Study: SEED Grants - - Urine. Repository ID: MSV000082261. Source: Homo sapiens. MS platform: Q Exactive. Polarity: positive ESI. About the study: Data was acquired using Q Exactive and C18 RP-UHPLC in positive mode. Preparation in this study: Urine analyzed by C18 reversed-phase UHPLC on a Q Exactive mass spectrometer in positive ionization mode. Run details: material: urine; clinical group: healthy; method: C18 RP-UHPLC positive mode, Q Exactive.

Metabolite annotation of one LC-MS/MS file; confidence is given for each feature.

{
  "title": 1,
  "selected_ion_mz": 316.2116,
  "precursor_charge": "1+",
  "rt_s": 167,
  "ions": [[60.0812,148,"C3H10N+"],[85.0285,670,"C4H5O2+"],[95.0855,89,"C7H11+"],[99.0804,115,"C6H11O+"],[113.0961,81,"C7H13O+"],[127.1117,760,"C8H15O+"],[155.1067,808,"C9H15O2+"],[157.0497,135,"C7H9O4+"],[257.1382,124,"C13H21O5+"],[316.2116,1000,"C16H30NO5+ precursor"]]
}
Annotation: Lipid: CAR 9:1;O (C16H29NO5, [M+H]+). Only the carbons, unsaturation and extra oxygens of the chain are known.

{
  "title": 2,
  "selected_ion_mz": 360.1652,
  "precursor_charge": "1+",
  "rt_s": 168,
  "ions": [[57.0340,78,"C3H5O+"],[70.0654,122],[85.0285,131,"C4H5O2+"],[86.0965,97],[113.0232,69,"C5H5O3+"],[131.0855,223,"C10H11+"],[141.0182,611,"C6H5O4+"],[149.0962,1000,"C10H13O+"],[159.0288,120,"C6H7O5+"],[201.1234,198]]
}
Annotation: C16H26NO8+; most likely C16H22O8 as [M+NH4]+. No structure assigned. Estimated probability 0.96.

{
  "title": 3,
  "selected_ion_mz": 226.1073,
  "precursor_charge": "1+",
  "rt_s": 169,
  "ions": [[106.0651,77,"C7H8N+"],[121.1011,46,"C9H13+"],[133.1011,60,"C10H13+"],[148.0755,115,"C9H10NO+"],[161.0961,48],[166.0863,1000,"C9H12NO2+"],[167.1066,42,"C10H15O2+"],[184.0968,108,"C9H14NO3+"],[191.1067,54],[226.1075,58,"C11H16NO4+ precursor"]]
}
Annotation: Ion formula C11H16NO4+; adduct and structure open. Estimated probability 0.99.

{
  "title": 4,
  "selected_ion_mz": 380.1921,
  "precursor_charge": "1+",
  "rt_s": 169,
  "ions": [[86.0965,188],[95.0855,162,"C7H11+"],[109.1012,183,"C8H13+"],[120.0808,143],[121.1012,215,"C9H13+"],[123.1168,1000,"C9H15+"],[133.1012,828,"C10H13+"],[151.1118,443,"C10H15O+"],[169.1224,897,"C10H17O2+"],[187.1446,467]]
}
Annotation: C16H30NO9+; most likely C16H26O9 as [M+NH4]+. No structure assigned. Estimated probability 0.94.

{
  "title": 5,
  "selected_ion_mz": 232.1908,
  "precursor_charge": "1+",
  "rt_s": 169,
  "ions": [[70.0654,56,"C4H8N+"],[81.0700,95,"C6H9+"],[95.0855,153,"C7H11+"],[119.0855,60,"C9H11+"],[144.0808,123],[161.1326,149,"C12H17+"],[179.1430,63,"C12H19O+"],[196.1696,997,"C12H22NO+"],[214.1802,1000,"C12H24NO2+"],[232.1908,417,"C12H26NO3+ precursor"]]
}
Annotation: C12H26NO3+; most likely C12H25NO3 as [M+H]+. No structure assigned. Estimated probability 0.82.

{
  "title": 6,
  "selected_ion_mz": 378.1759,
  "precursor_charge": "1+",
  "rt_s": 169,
  "ions": [[81.0700,164,"C6H9+"],[93.0699,162,"C7H9+"],[95.0855,83,"C7H11+"],[107.0855,157,"C8H11+"],[121.1012,1000,"C9H13+"],[123.1168,276,"C9H15+"],[139.1117,145,"C9H15O+"],[149.0962,300,"C10H13O+"],[167.1067,701,"C10H15O2+"],[185.1172,232,"C10H17O3+"]]
}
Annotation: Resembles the [M+NH4]+ spectrum of [(2S,3R,4S,5S,6R)-3,4,5-trihydroxy-6-(hydroxymethyl)oxan-2-yl] (2E,6E)-8-hydroxy-2,6-dimethylocta-2,6-dienoate (CC(=CCO)CCC=C(C)C(=O)OC1OC(CO)C(O)C(O)C1O, m/z 364.1966); the precursor differs by +O -H2. Ion C16H28NO9+, neutral C16H24O9. The scaffold is a hypothesis.

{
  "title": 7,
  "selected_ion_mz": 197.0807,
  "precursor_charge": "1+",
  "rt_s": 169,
  "ions": [[91.0542,23],[93.0699,24],[121.0648,24],[123.0804,34],[137.0597,585,"C8H9O2+"],[138.0632,22],[151.0754,1000,"C9H11O2+"],[152.0788,46],[179.0703,980,"C10H11O3+"],[180.0737,49]]
}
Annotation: Ion formula C10H13O4+; adduct and structure open. Likely class: Organooxygen compounds. Estimated probability 1.00.

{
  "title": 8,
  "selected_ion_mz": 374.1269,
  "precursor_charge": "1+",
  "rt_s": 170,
  "ions": [[84.0809,543,"C5H10N+"],[85.0285,93,"C4H5O2+"],[86.0965,102,"C5H12N+"],[102.0913,1000,"C5H12NO+"],[119.0858,55,"C9H11+"],[133.1011,53,"C10H13+"],[149.0598,110,"C9H9O2+"],[193.0860,82,"C11H13O3+"],[294.1694,687,"C16H24NO4+"],[374.1264,153,"C16H24NO7S+ precursor"]]
}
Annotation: C16H24NO7S+; most likely C16H23NO7S as [M+H]+. No structure assigned. Estimated probability 0.93.
Candidates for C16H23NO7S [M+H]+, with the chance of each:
O=C(CCCCc1ccc(O)c(OS(=O)(=O)O)c1)N1CCC(O)CC1 0.46
O=C(CCCCc1ccc(O)c(OS(=O)(=O)O)c1)N1CCCC(O)C1 (in silico) 0.03
other 0.51
